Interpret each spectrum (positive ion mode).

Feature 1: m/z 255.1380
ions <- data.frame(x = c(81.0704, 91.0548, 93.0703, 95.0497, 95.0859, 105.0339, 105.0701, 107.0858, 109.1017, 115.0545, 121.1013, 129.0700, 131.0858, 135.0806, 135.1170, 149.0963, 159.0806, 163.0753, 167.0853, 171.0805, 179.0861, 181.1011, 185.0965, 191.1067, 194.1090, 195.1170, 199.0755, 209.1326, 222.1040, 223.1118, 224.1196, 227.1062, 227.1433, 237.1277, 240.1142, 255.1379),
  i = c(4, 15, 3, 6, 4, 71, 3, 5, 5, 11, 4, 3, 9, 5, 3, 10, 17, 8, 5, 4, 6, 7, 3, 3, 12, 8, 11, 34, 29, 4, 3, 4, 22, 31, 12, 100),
  ion = c("C6H9+", "C7H7+", "C7H9+", "C6H7O+", "C7H11+", "C7H5O+", "C8H9+", "C8H11+", "C8H13+", "C9H7+", "C9H13+", "C10H9+", "C10H11+", "C9H11O+", "C10H15+", "C10H13O+", "C11H11O+ (C6H8O lost)", "C10H11O2+ (C7H8 lost)", "C13H11+ (C4H8O2 lost)", "C12H11O+ (C5H8O lost)", "C14H11+ (C3H8O2 lost)", "C14H13+ (C3H6O2 lost)", "C13H13O+ (C4H6O lost)", "C12H15O2+ (C5H4 lost)", "C15H14+•", "C15H15+ (C2H4O2 lost)", "C13H11O2+ (C4H8 lost)", "C16H17+ (CH2O2 lost)", "C16H14O+•", "C16H15O+ (CH4O lost)", NA, NA, "C16H19O+ (CO lost)", "C17H17O+ (H2O lost)", NA, "C17H19O2+ precursor"))
Best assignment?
Ion formula C17H19O2+; adduct and structure open. RT 594 s.

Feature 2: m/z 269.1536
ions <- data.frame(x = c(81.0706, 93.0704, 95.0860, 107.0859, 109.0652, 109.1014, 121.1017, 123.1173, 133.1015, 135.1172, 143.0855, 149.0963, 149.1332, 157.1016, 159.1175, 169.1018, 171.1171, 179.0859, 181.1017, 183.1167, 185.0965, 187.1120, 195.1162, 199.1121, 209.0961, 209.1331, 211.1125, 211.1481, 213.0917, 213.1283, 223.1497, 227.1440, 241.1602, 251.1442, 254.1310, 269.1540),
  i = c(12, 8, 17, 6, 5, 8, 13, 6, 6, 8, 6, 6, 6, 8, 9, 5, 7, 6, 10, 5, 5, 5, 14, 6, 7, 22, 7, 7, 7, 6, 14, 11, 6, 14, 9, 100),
  ion = c("C6H9+", "C7H9+", "C7H11+", "C8H11+", "C7H9O+", "C8H13+", "C9H13+", "C9H15+", "C10H13+", "C10H15+", "C11H11+", "C10H13O+", "C11H17+", NA, "C12H15+", "C13H13+", "C13H15+ (C5H6O2 lost)", "C14H11+ (C4H10O2 lost)", "C14H13+ (C4H8O2 lost)", "C14H15+ (C4H6O2 lost)", "C13H13O+ (C5H8O lost)", "C13H15O+ (C5H6O lost)", NA, "C14H15O+ (C4H6O lost)", "C15H13O+ (C3H8O lost)", "C16H17+ (C2H4O2 lost)", "C15H15O+ (C3H6O lost)", "C16H19+ (C2H2O2 lost)", "C14H13O2+ (C4H8 lost)", "C15H17O+ (C3H4O lost)", "C17H19+ (CH2O2 lost)", "C16H19O+ (C2H2O lost)", "C17H21O+ (CO lost)", "C18H19O+ (H2O lost)", "C17H18O2+•", "C18H21O2+ precursor"))
Best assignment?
Ion formula C18H21O2+; adduct and structure open. RT 623 s.

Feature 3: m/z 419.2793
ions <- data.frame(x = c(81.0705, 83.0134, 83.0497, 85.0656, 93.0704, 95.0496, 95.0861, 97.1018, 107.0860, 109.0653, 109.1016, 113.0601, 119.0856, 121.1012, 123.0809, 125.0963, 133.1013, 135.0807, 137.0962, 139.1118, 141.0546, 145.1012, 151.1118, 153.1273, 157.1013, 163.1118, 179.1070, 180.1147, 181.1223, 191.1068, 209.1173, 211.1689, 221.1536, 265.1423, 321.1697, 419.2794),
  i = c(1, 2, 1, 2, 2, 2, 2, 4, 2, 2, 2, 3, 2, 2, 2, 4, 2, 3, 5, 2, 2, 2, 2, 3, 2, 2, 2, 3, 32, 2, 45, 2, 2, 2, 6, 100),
  ion = c(NA, "C4H3O2+", NA, NA, NA, NA, "C7H11+", "C7H13+", "C8H11+", NA, "C8H13+", "C6H9O2+", "C9H11+", "C9H13+", "C8H11O+", "C8H13O+", NA, "C9H11O+", "C9H13O+", "C9H15O+", NA, NA, "C10H15O+", "C10H17O+", NA, NA, NA, NA, "C11H17O2+", "C12H15O2+", "C12H17O3+", NA, "C14H21O2+", NA, "C18H25O5+ (C7H14 lost)", "C25H39O5+ precursor"))
Annotation?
Ion formula C25H39O5+; adduct and structure open. RT 602 s.

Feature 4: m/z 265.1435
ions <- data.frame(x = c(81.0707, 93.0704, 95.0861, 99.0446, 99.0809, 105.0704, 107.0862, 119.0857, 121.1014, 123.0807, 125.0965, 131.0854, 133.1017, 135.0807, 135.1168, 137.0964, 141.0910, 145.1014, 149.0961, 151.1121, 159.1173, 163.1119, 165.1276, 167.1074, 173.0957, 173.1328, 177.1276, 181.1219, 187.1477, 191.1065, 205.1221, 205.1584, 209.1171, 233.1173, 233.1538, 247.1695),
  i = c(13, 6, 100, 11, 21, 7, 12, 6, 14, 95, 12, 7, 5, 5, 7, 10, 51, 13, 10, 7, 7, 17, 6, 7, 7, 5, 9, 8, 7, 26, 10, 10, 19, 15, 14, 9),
  ion = c("C6H9+", "C7H9+", "C7H11+", "C5H7O2+", "C6H11O+", "C8H9+", "C8H11+", "C9H11+", "C9H13+", "C8H11O+", "C8H13O+", "C10H11+", "C10H13+", "C9H11O+", "C10H15+", "C9H13O+", "C8H13O2+", "C11H13+", "C10H13O+", "C10H15O+", "C12H15+", "C11H15O+", "C11H17O+", "C10H15O2+ (C5H6O2 lost)", NA, "C13H17+ (C2H4O4 lost)", "C12H17O+ (C3H4O3 lost)", NA, NA, "C12H15O2+ (C3H6O2 lost)", "C13H17O2+ (C2H4O2 lost)", NA, "C12H17O3+ (C3H4O lost)", "C14H17O3+ (CH4O lost)", NA, NA))
Which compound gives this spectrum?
Ion formula C15H21O4+; adduct and structure open. RT 598 s.

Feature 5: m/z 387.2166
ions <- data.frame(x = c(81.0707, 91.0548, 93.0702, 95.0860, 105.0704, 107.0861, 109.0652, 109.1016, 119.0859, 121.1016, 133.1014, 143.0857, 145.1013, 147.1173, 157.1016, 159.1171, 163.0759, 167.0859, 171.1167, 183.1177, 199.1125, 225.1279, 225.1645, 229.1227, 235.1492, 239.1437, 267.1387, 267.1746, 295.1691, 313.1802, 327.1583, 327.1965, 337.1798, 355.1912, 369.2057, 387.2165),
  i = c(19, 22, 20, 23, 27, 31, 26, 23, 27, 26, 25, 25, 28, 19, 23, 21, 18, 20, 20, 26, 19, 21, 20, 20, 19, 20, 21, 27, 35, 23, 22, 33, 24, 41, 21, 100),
  ion = c("C6H9+", "C7H7+", "C7H9+", "C7H11+", "C8H9+", "C8H11+", "C7H9O+", "C8H13+", "C9H11+", "C9H13+", "C10H13+", "C11H11+", "C11H13+", "C11H15+", NA, "C12H15+", "C10H11O2+", "C13H11+", "C13H15+", "C14H15+", "C14H15O+", "C16H17O+", "C17H21+", "C15H17O2+", "C18H19+", "C17H19O+", "C18H19O2+", "C19H23O+", "C20H23O2+ (C3H8O3 lost)", "C20H25O3+ (C3H6O2 lost)", NA, "C21H27O3+ (C2H4O2 lost)", "C22H25O3+ (CH6O2 lost)", "C22H27O4+ (CH4O lost)", NA, "C23H31O5+ precursor"))
Which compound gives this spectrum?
Ion formula C23H31O5+; adduct and structure open. RT 619 s.

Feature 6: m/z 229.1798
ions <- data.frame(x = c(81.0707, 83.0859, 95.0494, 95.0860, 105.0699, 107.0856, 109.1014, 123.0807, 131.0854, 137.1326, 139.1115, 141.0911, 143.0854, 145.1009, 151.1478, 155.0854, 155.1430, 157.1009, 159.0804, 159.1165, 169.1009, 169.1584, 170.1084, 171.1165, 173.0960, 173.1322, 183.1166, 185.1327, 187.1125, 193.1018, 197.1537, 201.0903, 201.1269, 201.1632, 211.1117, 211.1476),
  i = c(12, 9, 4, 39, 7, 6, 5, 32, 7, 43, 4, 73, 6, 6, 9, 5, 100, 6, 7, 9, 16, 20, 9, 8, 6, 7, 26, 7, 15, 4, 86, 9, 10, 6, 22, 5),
  ion = c("C6H9+", "C6H11+", "C6H7O+", "C7H11+", "C8H9+", "C8H11+", "C8H13+", "C8H11O+", "C10H11+ (C3H14O3 lost)", "C10H17+ (C3H8O3 lost)", "C9H15O+ (C4H10O2 lost)", "C8H13O2+ (C5H12O lost)", NA, "C11H13+ (C2H12O3 lost)", "C11H19+ (C2H6O3 lost)", NA, "C10H19O+ (C3H6O2 lost)", NA, NA, "C12H15+ (CH10O3 lost)", NA, "C11H21O+ (C2H4O2 lost)", NA, NA, NA, NA, NA, NA, NA, NA, "C12H21O2+ (CH4O lost)", NA, NA, NA, NA, NA))
What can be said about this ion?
Ion C13H25O3+, likely [M+H]+ of C13H24O3; structure open. RT 574 s.

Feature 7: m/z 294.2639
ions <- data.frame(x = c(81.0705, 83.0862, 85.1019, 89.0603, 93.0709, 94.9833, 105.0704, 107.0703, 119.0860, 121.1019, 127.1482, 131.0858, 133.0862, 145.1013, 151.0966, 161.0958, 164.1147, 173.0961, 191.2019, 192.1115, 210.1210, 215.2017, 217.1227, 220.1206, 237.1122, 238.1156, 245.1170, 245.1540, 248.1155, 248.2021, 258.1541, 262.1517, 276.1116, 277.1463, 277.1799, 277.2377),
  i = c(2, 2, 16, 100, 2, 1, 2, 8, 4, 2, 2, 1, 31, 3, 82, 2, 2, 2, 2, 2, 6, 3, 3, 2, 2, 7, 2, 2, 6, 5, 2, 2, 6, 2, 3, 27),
  ion = c(NA, NA, "C6H13+", NA, NA, NA, NA, "C4H11O3+", NA, NA, NA, NA, NA, NA, "C6H15O4+", NA, NA, NA, NA, NA, NA, NA, NA, NA, NA, NA, NA, NA, NA, NA, NA, NA, NA, NA, NA, "C15H33O4+ (NH3 lost)"))
What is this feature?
Ion C15H36NO4+, likely [M+NH4]+ of C15H32O4; structure open. RT 601 s.
Possible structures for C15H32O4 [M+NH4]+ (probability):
- 0.45 2-[2-(2-nonoxyethoxy)ethoxy]ethanol, CCCCCCCCCOCCOCCOCCO
- 0.04 2-[2-[2-(7-methyloctoxy)ethoxy]ethoxy]ethanol, CC(C)CCCCCCOCCOCCOCCO
- 0.51 other

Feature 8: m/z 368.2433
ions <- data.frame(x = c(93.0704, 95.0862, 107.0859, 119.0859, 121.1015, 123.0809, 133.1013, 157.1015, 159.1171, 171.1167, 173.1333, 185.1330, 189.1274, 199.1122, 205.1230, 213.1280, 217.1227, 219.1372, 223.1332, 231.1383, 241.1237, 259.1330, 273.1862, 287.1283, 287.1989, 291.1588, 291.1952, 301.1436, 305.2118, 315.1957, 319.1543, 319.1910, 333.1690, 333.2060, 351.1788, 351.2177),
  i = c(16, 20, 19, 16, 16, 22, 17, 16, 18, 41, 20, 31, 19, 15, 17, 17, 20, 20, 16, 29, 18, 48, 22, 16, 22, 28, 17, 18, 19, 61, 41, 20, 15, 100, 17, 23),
  ion = c("C7H9+", "C7H11+", "C8H11+", "C9H11+", "C9H13+", "C8H11O+", "C10H13+", NA, "C12H15+", "C13H15+", "C13H17+", "C14H17+", "C13H17O+", "C14H15O+", "C13H17O2+", NA, NA, NA, "C13H19O3+", NA, NA, NA, "C18H25O2+ (C2H9NO3 lost)", NA, NA, NA, NA, NA, "C19H29O3+ (CH5NO2 lost)", "C20H27O3+ (2 H2O + NH3 lost)", NA, "C19H27O4+ (CH7NO lost)", NA, "C20H29O4+ (H2O + NH3 lost)", NA, "C20H31O5+ (NH3 lost)"))
What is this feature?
Ion C20H34NO5+, likely [M+NH4]+ of C20H30O5; structure open. RT 590 s.

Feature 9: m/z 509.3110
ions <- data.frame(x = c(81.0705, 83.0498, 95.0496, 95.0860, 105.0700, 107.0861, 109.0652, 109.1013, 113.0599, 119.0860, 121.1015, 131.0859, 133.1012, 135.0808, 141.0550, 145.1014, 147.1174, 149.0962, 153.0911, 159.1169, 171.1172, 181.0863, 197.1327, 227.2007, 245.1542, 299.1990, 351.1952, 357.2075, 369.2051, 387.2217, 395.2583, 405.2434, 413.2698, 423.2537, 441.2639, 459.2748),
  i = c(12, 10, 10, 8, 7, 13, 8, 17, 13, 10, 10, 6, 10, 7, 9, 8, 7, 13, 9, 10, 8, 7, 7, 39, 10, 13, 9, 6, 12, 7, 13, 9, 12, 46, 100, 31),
  ion = c("C6H9+", "C5H7O+", "C6H7O+", "C7H11+", "C8H9+", "C8H11+", "C7H9O+", "C8H13+", "C6H9O2+", "C9H11+", "C9H13+", "C10H11+", "C10H13+", "C9H11O+", "C7H9O3+", "C11H13+", "C11H15+", "C10H13O+", "C9H13O2+", "C12H15+", "C13H15+", "C10H13O3+", "C15H17+", "C14H27O2+", "C16H21O2+", NA, NA, NA, NA, NA, "C26H35O3+", "C27H33O3+", "C26H37O4+ (C2H8O4 lost)", "C27H35O4+ (CH10O4 lost)", "C27H37O5+ (CH8O3 lost)", "C27H39O6+ (CH6O2 lost)"))
Annotation?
Ion C28H45O8+, likely [M+H]+ of C28H44O8; structure open. RT 634 s.

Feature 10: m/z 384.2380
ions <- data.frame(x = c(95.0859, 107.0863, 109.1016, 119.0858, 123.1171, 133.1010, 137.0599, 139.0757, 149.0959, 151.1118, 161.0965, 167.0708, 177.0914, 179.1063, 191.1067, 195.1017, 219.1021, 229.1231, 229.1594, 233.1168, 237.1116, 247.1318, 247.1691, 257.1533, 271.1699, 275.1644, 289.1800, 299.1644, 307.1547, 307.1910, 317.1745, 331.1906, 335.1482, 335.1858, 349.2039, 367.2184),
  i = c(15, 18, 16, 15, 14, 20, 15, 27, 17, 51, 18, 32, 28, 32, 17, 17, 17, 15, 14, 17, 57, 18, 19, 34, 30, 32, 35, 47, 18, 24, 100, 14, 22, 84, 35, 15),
  ion = c("C7H11+", "C8H11+", "C8H13+", "C9H11+", "C9H15+", "C10H13+", "C8H9O2+", "C8H11O2+", "C10H13O+", "C10H15O+", "C11H13O+", "C9H11O3+", "C11H13O2+", "C11H15O2+", "C12H15O2+", "C11H15O3+", NA, NA, NA, NA, NA, NA, NA, NA, "C18H23O2+", "C17H23O3+", "C18H25O3+ (C2H9NO3 lost)", "C19H23O3+ (CH11NO3 lost)", "C17H23O5+ (C3H11NO lost)", "C18H27O4+ (C2H7NO2 lost)", "C19H25O4+ (CH9NO2 lost)", "C20H27O4+ (2 H2O + NH3 lost)", NA, "C19H27O5+ (CH7NO lost)", NA, NA))
What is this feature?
Ion C20H34NO6+, likely [M+NH4]+ of C20H30O6; structure open. RT 583 s.

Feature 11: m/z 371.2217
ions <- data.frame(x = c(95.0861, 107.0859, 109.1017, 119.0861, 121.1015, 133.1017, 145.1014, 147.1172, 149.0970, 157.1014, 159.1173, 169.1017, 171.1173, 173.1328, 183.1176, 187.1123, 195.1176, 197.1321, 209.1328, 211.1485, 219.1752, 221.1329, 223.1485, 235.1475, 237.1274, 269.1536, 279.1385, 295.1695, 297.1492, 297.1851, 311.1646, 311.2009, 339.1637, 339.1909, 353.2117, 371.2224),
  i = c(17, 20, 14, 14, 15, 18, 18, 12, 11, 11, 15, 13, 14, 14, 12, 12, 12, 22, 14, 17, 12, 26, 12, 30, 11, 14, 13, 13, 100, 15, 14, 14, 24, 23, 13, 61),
  ion = c("C7H11+", "C8H11+", "C8H13+", "C9H11+", "C9H13+", "C10H13+", "C11H13+", "C11H15+", "C10H13O+", NA, "C12H15+", "C13H13+", "C13H15+", "C13H17+", "C14H15+", "C13H15O+", "C15H15+", NA, "C16H17+", "C16H19+", "C15H23O+", "C17H17+", "C17H19+", NA, "C17H17O+", "C18H21O2+", NA, "C20H23O2+ (C3H8O2 lost)", "C19H21O3+ (C4H10O lost)", "C20H25O2+ (C3H6O2 lost)", "C20H23O3+ (C3H8O lost)", "C21H27O2+ (C2H4O2 lost)", NA, NA, "C23H29O3+ (H2O lost)", "C23H31O4+ precursor"))
What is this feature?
Ion formula C23H31O4+; adduct and structure open. RT 635 s.

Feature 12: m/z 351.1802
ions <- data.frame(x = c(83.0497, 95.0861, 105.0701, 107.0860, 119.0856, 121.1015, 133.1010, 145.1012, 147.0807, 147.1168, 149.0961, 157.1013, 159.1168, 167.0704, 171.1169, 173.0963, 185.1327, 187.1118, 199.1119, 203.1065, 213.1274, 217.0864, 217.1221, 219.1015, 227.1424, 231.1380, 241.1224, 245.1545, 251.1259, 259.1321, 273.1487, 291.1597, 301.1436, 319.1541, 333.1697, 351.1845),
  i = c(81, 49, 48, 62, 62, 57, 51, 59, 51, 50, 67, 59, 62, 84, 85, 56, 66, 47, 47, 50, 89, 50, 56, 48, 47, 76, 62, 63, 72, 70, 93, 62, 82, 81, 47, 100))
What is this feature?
No annotation. RT 572 s.

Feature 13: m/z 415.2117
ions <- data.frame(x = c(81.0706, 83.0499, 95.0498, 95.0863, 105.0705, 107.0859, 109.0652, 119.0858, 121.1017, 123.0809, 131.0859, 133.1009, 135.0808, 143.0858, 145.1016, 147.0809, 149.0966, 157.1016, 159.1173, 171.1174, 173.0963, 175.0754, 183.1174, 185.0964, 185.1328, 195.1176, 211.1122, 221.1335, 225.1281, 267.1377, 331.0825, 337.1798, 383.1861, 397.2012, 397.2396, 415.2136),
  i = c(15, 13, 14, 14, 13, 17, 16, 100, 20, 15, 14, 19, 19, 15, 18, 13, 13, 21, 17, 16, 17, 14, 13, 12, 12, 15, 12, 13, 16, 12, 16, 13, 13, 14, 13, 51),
  ion = c("C6H9+", "C5H7O+", "C6H7O+", "C7H11+", "C8H9+", "C8H11+", "C7H9O+", "C9H11+", "C9H13+", "C8H11O+", "C10H11+", "C10H13+", "C9H11O+", "C11H11+", "C11H13+", "C10H11O+", "C10H13O+", NA, "C12H15+", "C13H15+", NA, "C11H11O2+", "C14H15+", "C13H13O+", "C14H17+", "C15H15+", "C15H15O+", "C17H17+", "C16H17O+", NA, NA, "C22H25O3+ (C2H6O3 lost)", "C23H27O5+ (CH4O lost)", "C24H29O5+ (H2O lost)", NA, "C24H31O6+ precursor"))
Identity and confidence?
Ion formula C24H31O6+; adduct and structure open. RT 581 s.

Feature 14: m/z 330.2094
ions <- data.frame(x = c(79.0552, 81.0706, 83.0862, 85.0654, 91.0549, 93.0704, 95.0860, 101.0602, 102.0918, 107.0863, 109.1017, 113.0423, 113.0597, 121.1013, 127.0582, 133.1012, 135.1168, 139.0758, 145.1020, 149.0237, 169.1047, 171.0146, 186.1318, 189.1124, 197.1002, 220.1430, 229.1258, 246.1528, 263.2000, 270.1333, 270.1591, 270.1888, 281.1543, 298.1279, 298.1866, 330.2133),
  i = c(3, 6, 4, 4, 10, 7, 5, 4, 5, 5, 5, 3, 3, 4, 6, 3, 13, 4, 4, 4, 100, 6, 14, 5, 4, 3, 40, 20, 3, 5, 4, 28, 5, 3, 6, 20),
  ion = c(NA, "C6H9+", "C6H11+", NA, "C7H7+", "C7H9+", "C7H11+", "C5H9O2+", "C5H12NO+", "C8H11+", "C8H13+", NA, NA, NA, "C7H11S+", NA, "C10H15+", NA, NA, NA, "C10H17S+", NA, "C10H20NS+", NA, "C11H17OS+", NA, "C12H21O2S+", "C12H24NO2S+ (C5H8O lost)", NA, NA, NA, "C15H28NOS+ (C2H4O2 lost)", NA, NA, NA, "C17H32NO3S+ precursor"))
Which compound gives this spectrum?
Ion C17H32NO3S+, likely [M+H]+ of C17H31NO3S; structure open. RT 629 s.

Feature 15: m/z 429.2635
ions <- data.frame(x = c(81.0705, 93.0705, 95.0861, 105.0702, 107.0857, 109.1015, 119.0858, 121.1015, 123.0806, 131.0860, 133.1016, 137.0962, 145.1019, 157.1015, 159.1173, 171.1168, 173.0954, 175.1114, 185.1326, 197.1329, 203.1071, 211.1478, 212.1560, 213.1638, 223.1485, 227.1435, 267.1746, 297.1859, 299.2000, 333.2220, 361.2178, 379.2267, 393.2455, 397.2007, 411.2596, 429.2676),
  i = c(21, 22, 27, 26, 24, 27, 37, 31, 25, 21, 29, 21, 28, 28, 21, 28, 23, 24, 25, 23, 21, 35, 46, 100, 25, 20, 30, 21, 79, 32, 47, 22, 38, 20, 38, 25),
  ion = c("C6H9+", "C7H9+", "C7H11+", "C8H9+", "C8H11+", "C8H13+", "C9H11+", "C9H13+", "C8H11O+", "C10H11+", "C10H13+", "C9H13O+", "C11H13+", NA, "C12H15+", "C13H15+", NA, "C12H15O+", "C14H17+", "C15H17+", "C13H15O2+", "C16H19+", "C16H20+•", "C16H21+", "C17H19+", "C16H19O+", "C19H23O+", "C20H25O2+", NA, "C24H29O+ (C2H8O4 lost)", "C25H29O2+ (CH8O3 lost)", "C25H31O3+ (CH6O2 lost)", NA, NA, NA, "C26H37O5+ precursor"))
Annotation?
Ion formula C26H37O5+; adduct and structure open. RT 601 s.

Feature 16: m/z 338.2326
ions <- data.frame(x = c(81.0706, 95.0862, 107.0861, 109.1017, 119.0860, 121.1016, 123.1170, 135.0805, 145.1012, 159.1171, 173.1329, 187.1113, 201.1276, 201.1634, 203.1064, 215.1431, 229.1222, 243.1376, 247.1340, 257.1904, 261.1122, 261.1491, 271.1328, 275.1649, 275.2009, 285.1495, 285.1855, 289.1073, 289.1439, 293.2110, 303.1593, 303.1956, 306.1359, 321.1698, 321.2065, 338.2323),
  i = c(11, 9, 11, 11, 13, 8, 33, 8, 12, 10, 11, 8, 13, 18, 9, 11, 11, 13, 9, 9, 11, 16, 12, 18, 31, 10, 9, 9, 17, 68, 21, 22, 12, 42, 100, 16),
  ion = c("C6H9+", "C7H11+", "C8H11+", "C8H13+", "C9H11+", "C9H13+", "C9H15+", "C9H11O+", "C11H13+", "C12H15+", "C13H17+", NA, NA, NA, NA, NA, NA, NA, NA, "C18H25O+ (CH7NO3 lost)", NA, "C16H21O3+ (C3H11NO lost)", NA, "C17H23O3+ (C2H9NO lost)", "C18H27O2+ (CH5NO2 lost)", NA, "C19H25O2+ (2 H2O + NH3 lost)", NA, NA, "C18H29O3+ (CH3NO lost)", NA, "C19H27O3+ (H2O + NH3 lost)", NA, NA, "C19H29O4+ (NH3 lost)", "C19H32NO4+ precursor"))
What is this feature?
Ion C19H32NO4+, likely [M+NH4]+ of C19H28O4; structure open. RT 560 s.

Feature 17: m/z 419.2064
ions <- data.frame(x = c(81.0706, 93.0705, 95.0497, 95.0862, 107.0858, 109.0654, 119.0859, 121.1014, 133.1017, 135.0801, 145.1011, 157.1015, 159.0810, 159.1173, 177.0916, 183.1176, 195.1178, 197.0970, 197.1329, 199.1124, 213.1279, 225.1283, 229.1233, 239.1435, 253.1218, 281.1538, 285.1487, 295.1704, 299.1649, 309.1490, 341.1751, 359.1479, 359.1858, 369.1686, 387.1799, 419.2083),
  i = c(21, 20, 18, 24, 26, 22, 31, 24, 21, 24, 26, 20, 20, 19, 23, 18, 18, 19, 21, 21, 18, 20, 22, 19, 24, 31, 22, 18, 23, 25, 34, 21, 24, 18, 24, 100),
  ion = c("C6H9+", "C7H9+", "C6H7O+", "C7H11+", "C8H11+", "C7H9O+", "C9H11+", "C9H13+", "C10H13+", "C9H11O+", "C11H13+", NA, "C11H11O+", "C12H15+", "C11H13O2+", "C14H15+", "C15H15+", "C14H13O+", "C15H17+", "C14H15O+", "C15H17O+", "C16H17O+", "C15H17O2+", "C17H19O+", NA, "C19H21O2+", "C18H21O3+", "C20H23O2+", "C19H23O3+", "C20H21O3+", "C21H25O4+ (C2H6O3 lost)", NA, "C21H27O5+ (C2H4O2 lost)", NA, NA, "C23H31O7+ precursor"))
Identity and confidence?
Ion formula C23H31O7+; adduct and structure open. Likely class: Prenol lipids. RT 564 s.

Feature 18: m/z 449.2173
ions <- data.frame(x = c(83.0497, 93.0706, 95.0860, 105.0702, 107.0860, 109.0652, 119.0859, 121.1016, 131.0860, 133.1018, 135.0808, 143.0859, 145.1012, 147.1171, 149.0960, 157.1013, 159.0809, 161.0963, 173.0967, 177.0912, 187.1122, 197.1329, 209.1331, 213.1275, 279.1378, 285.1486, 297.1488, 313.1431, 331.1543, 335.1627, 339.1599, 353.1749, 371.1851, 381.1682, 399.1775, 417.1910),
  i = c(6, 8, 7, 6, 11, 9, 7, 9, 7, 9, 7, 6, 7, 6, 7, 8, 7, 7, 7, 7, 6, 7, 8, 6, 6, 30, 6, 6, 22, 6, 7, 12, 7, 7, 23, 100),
  ion = c("C5H7O+", "C7H9+", "C7H11+", "C8H9+", "C8H11+", "C7H9O+", "C9H11+", "C9H13+", "C10H11+", "C10H13+", "C9H11O+", "C11H11+", "C11H13+", "C11H15+", "C10H13O+", NA, "C11H11O+", "C11H13O+", NA, "C11H13O2+", "C13H15O+", "C15H17+", "C16H17+", "C15H17O+", NA, "C18H21O3+", "C19H21O3+", NA, "C19H23O5+", NA, "C21H23O4+", "C22H25O4+ (C2H8O4 lost)", "C22H27O5+ (C2H6O3 lost)", NA, NA, "C23H29O7+ (CH4O lost)"))
What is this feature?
Ion C24H33O8+, likely [M+H]+ of C24H32O8; structure open. RT 564 s.

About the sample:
Source given for the study: environmental samples
Mass spectrometer: Q Exactive
Preparation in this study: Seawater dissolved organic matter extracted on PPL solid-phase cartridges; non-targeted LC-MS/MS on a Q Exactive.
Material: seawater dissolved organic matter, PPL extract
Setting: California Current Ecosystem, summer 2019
Extract: PPL solid-phase extraction
Dataset: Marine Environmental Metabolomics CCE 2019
